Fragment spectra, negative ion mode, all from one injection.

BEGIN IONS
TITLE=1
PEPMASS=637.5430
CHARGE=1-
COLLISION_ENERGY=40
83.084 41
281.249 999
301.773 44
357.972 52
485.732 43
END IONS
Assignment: Ion formula C39H73O6-; adduct and structure open. Confidence 0.91. RT 3.0 min.
Annotated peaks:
281.249 = C18H33O2-

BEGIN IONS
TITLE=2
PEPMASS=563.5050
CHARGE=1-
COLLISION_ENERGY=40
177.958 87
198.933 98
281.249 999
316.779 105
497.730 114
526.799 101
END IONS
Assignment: Ion formula C36H67O4-; adduct and structure open. Confidence 0.94. RT 3.0 min.
Annotated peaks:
281.249 = C18H33O2-

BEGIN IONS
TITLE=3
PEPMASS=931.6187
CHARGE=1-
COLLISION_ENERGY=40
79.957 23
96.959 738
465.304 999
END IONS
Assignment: Ion formula C54H91O8S2-; adduct and structure open. Another ion of the same compound would help confirm this. Confidence 0.98. RT 3.1 min.
Annotated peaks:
96.959 = HO4S-
465.304 = C27H45O4S-

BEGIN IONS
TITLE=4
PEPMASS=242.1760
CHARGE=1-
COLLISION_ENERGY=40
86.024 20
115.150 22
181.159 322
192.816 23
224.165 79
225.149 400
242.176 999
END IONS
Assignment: Likely formula C13H25NO3 ([M-H]-, ion C13H24NO3-). Class: Fatty Acyls. Confidence 0.99. RT 3.2 min.
Annotated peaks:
86.024 = C3H4NO2-
181.159 = C12H21O- (loss of CH3NO2)
224.165 = C13H22NO2- (loss of H2O)
225.149 = C13H21O3- (loss of NH3)
242.176 = C13H24NO3- precursor
Possible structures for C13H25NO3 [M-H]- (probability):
13-amino-13-oxotridecanoic acid, NC(=O)CCCCCCCCCCCC(=O)O (in silico), p=0.17
other, p=0.83

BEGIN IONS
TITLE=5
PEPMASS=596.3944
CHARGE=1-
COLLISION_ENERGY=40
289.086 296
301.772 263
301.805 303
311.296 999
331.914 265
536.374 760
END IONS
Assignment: Fragments are those of a lysophosphatidylcholine. Mass fits LPC 20:0, C28H58NO7P, as [M+HCOO]-. RT 3.3 min.
Annotated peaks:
311.296 = C20H39O2-

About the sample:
Species: Homo sapiens; Rickettsia parkeri
MS platform: Thermo Q Exactive HF hybrid Orbitrap
Sample metadata: time: 4 days; treatment: Rickettsia parkeri infection; material: A549 cells; strain: A549
Title: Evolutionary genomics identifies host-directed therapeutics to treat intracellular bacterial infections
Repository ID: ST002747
